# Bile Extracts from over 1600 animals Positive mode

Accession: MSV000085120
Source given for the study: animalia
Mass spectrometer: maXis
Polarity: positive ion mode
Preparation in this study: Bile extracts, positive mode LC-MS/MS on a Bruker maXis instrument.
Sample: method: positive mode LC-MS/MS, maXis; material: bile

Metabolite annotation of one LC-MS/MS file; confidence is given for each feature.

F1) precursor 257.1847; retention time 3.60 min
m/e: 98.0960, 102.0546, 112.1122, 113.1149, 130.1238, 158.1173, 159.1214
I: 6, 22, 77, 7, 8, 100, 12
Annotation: Likely formula C13H24N2O3 ([M+H]+, ion C13H25N2O3+).
Peak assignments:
  m/z 98.0960 C6H12N+ loss of C7H13NO3
  m/z 102.0546 C4H8NO2+ loss of C9H17NO
  m/z 112.1122 C7H14N+ loss of C6H11NO3
  m/z 158.1173 C8H16NO2+ loss of C5H9NO
Structure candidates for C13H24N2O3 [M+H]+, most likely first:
  CC(C)CC(NC(C)C(=O)N1CCCC1)C(=O)O, p=0.42
  something else, p=0.58

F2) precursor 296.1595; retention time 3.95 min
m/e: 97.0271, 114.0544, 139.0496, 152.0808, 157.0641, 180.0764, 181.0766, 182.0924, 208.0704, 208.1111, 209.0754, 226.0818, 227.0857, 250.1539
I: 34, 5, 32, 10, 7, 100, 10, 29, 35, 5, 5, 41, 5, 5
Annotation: Composition C14H22N3O4+; not identified further.
Peak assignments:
  m/z 97.0271 C5H5O2+ loss of C9H17N3O2
  m/z 114.0544 C5H8NO2+ loss of C9H14N2O2
  m/z 139.0496 C6H7N2O2+ loss of C8H15NO2
  m/z 152.0808 C7H10N3O+ loss of C7H12O3
  m/z 157.0641 C11H9O+ loss of C3H13N3O3
  m/z 180.0764 C8H10N3O2+ loss of C6H12O2
  m/z 182.0924 C8H12N3O2+ loss of C6H10O2
  m/z 208.0704 C9H10N3O3+ loss of C5H12O
  m/z 226.0818 C9H12N3O4+ loss of C5H10
  m/z 250.1539 C13H20N3O2+ loss of CH2O2

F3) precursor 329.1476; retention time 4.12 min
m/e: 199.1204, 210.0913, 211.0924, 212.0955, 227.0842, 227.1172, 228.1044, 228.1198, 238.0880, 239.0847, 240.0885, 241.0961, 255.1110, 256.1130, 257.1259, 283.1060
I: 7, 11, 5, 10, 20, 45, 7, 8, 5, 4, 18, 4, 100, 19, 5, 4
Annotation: Likely formula C18H20N2O4 ([M+H]+, ion C18H21N2O4+).
Peak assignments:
  m/z 210.0913 C14H12NO+ loss of C4H9NO3
  m/z 227.1172 C14H15N2O+ loss of C4H6O3
  m/z 240.0885 C14H12N2O2+•
  m/z 241.0961 C14H13N2O2+ loss of C4H8O2
  m/z 255.1110 C15H15N2O2+ loss of C3H6O2
  m/z 257.1259 C15H17N2O2+ loss of C3H4O2
  m/z 283.1060 C16H15N2O3+ loss of C2H6O

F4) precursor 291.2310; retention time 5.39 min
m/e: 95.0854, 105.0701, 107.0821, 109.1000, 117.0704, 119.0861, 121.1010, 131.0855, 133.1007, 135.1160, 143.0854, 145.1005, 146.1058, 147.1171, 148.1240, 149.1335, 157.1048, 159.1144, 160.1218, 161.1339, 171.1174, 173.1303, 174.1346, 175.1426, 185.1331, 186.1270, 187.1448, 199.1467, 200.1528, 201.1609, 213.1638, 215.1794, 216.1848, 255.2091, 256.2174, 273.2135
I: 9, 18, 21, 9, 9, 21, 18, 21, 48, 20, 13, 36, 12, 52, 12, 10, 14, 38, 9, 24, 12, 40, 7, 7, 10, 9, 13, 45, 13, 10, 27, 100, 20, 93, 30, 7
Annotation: Likely formula C19H30O2 ([M+H]+, ion C19H31O2+).
Peak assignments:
  m/z 95.0854 C7H11+ loss of C12H20O2
  m/z 105.0701 C8H9+ loss of C11H22O2
  m/z 109.1000 C8H13+ loss of C11H18O2
  m/z 117.0704 C9H9+ loss of C10H22O2
  m/z 121.1010 C9H13+ loss of C10H18O2
  m/z 131.0855 C10H11+ loss of C9H20O2
  m/z 133.1007 C10H13+ loss of C9H18O2
  m/z 135.1160 C10H15+ loss of C9H16O2
  m/z 143.0854 C11H11+ loss of C8H20O2
  m/z 145.1005 C11H13+ loss of C8H18O2
  m/z 147.1171 C11H15+ loss of C8H16O2
  m/z 148.1240 C11H16+•
  m/z 213.1638 C16H21+ loss of C3H10O2
  m/z 215.1794 C16H23+ loss of C3H8O2
  m/z 255.2091 C19H27+ loss of 2 H2O
  m/z 256.2174 C19H28+•
Structure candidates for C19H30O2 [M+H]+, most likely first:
  Androsterone, CC12CCC3C(CCC4CC(O)CCC43C)C1CCC2=O, p=0.23
  CC12CCC(O)CC1CCC1C3CCC(=O)CC3CCC12, p=0.06
  3-Hydroxyandrostan-16-one, CC12CCC3C(CCC4CC(O)CCC43C)C1CC(=O)C2, p=0.06
  CC12CCC3C(CCC4(C)C(=O)CCC34)C1CCC(O)C2, p=0.03
  something else, p=0.62

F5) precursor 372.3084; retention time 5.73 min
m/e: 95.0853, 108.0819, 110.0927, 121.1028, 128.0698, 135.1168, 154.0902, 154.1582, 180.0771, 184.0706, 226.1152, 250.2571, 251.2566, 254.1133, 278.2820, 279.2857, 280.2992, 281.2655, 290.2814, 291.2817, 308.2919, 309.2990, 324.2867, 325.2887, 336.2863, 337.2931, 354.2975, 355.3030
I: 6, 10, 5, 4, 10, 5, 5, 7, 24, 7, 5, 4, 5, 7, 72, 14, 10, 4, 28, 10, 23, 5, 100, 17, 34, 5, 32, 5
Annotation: Composition C21H42NO4+; not identified further.
Peak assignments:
  m/z 95.0853 C7H11+
  m/z 128.0698 C6H10NO2+
  m/z 135.1168 C10H15+
  m/z 154.1582 C10H20N+
  m/z 278.2820 C19H36N+ loss of C2H6O4
  m/z 280.2992 C19H38N+ loss of C2H4O4
  m/z 290.2814 C20H36N+ loss of CH6O4
  m/z 308.2919 C20H38NO+ loss of CH2O2 + H2O
  m/z 324.2867 C20H38NO2+ loss of CH4O2
  m/z 336.2863 C21H38NO2+ loss of 2 H2O
  m/z 354.2975 C21H40NO3+ loss of H2O

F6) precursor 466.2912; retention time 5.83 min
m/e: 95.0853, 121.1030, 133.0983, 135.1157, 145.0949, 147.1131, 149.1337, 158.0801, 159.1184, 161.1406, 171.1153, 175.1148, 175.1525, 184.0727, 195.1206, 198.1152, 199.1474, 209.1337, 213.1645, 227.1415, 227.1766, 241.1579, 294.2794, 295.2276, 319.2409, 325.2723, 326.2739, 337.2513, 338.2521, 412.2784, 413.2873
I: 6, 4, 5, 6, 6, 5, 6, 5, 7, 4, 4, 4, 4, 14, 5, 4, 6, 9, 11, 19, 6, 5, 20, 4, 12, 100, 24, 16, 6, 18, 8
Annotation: Composition C22H45NO7P+; not identified further. Class: Glycerophospholipids.
Peak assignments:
  m/z 95.0853 C7H11+
  m/z 135.1157 C10H15+
  m/z 158.0801 C7H12NO3+
  m/z 171.1153 C13H15+
  m/z 184.0727 C5H15NO4P+
  m/z 199.1474 C15H19+
  m/z 227.1415 C16H19O+
  m/z 241.1579 C17H21O+
  m/z 294.2794 C19H36NO+ loss of C3H9O6P
  m/z 325.2723 C20H37O3+ loss of C2H8NO4P
  m/z 412.2784 C19H43NO6P+ loss of C3H2O

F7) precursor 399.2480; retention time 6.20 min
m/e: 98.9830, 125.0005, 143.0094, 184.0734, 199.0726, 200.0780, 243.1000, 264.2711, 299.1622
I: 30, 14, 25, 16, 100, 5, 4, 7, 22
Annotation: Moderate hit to Tri(butoxyethyl)phosphate, CCCCOCCOP(=O)(OCCOCCCC)OCCOCCCC; C18H39O7P as [M+H]+. The formula is firmer than the structure.
Peak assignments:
  m/z 143.0094 C2H8O5P+
  m/z 199.0726 C6H16O5P+
  m/z 299.1622 C12H28O6P+ loss of C6H12O

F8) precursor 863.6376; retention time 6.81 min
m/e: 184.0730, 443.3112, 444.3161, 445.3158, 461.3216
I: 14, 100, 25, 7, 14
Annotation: Composition C52H88NaO8+; not identified further.
Peak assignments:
  m/z 184.0730 C9H12O4+•
